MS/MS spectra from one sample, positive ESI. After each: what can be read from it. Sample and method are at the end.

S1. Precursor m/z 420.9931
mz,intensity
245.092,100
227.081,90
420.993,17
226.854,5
Unassigned. CE 30.

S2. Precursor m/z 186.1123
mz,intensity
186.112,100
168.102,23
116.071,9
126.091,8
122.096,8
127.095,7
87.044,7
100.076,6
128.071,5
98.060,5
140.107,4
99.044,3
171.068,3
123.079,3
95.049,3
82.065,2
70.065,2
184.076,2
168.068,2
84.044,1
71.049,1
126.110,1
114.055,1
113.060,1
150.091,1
The ion is C9H16NO3+. CE 30.
Annotated peaks: m/z 186.112 C9H16NO3+ precursor; m/z 168.102 C9H14NO2+; m/z 150.091 C9H12NO+; m/z 140.107 C8H14NO+; m/z 128.071 C6H10NO2+; m/z 126.091 C7H12NO+; m/z 122.096 C8H12N+; m/z 116.071 C5H10NO2+; m/z 114.055 C5H8NO2+; m/z 113.060 C6H9O2+; m/z 100.076 C5H10NO+; m/z 99.044 C5H7O2+; m/z 98.060 C5H8NO+; m/z 95.049 C6H7O+; m/z 87.044 C4H7O2+; m/z 84.044 C4H6NO+; m/z 82.065 C5H8N+; m/z 71.049 C4H7O+; m/z 70.065 C4H8N+

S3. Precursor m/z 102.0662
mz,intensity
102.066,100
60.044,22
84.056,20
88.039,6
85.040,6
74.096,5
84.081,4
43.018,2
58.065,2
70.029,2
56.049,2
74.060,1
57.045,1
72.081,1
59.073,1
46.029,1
Likely formula C3H7N3O ([M+H]+, ion C3H8N3O+). CE 30.
Candidates for C3H7N3O [M+H]+, with the chance of each: Guanidinoacetaldehyde, N=C(N)NCC=O, p=0.07; 2-amino-4,5-dihydro-1H-imidazol-5-ol, NC1=NCC(O)N1, p=0.03; other, p=0.90
Annotated peaks: m/z 102.066 C3H8N3O+ precursor; m/z 85.040 C3H5N2O+; m/z 84.056 C3H6N3+; m/z 60.044 C2H6NO+; m/z 57.045 C2H5N2+; m/z 46.029 CH4NO+; m/z 43.018 C2H3O+

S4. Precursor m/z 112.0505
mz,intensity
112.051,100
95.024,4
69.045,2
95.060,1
Likely formula C4H5N3O ([M+H]+, ion C4H6N3O+). Class: Diazines. CE 30.
Candidates for C4H5N3O [M+H]+, with the chance of each: Cytosine, N=c1ccnc(O)[nH]1, p=0.28; other, p=0.72
Annotated peaks: m/z 112.051 C4H6N3O+ precursor; m/z 95.024 C4H3N2O+; m/z 69.045 C3H5N2+

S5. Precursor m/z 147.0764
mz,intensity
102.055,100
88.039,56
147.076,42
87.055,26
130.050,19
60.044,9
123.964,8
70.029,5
[M+H]+ of Asparagine methyl ester (C5H10N2O3); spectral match. COC(=O)C(N)CC(N)=O. CE 30.
Annotated peaks: m/z 147.076 C5H11N2O3+ precursor; m/z 130.050 C5H8NO3+; m/z 102.055 C4H8NO2+; m/z 88.039 C3H6NO2+; m/z 87.055 C3H7N2O+; m/z 70.029 C3H4NO+; m/z 60.044 C2H6NO+

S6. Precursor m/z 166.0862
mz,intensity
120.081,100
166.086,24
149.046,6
[M+H]+ of Phenylalanine (C9H11NO2); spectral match. C(N)(Cc1ccccc1)C(=O)O. CE 30.
Annotated peaks: m/z 166.086 C9H12NO2+ precursor; m/z 120.081 C8H10N+

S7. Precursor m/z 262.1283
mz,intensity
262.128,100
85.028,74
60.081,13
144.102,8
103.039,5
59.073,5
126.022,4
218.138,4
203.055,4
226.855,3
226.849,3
Level 3: CAR 4:1;O2 | C11H19NO6 | [M+H]+. The places of the oxygens and of any double bond are not determined. CE 30.
Annotated peaks: m/z 262.128 C11H20NO6+ precursor; m/z 218.138 C10H20NO4+; m/z 203.055 C8H11O6+; m/z 144.102 C7H14NO2+; m/z 103.039 C4H7O3+; m/z 85.028 C4H5O2+; m/z 60.081 C3H10N+

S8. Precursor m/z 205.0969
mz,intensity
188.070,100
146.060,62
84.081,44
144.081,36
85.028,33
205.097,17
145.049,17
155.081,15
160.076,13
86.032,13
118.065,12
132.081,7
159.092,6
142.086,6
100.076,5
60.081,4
Formula C11H12N2O2, ion [M+H]+. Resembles Tryptophan (NC(Cc1c[nH]c2ccccc12)C(=O)O) but not peak for peak; possibly an isomer. The isomer O=C(O)CNCc1c[nH]c2ccccc12 fits about as well. CE 30.
Annotated peaks: m/z 205.097 C11H13N2O2+ precursor; m/z 188.070 C11H10NO2+; m/z 160.076 C10H10NO+; m/z 159.092 C10H11N2+; m/z 146.060 C9H8NO+; m/z 144.081 C10H10N+; m/z 132.081 C9H10N+; m/z 118.065 C8H8N+
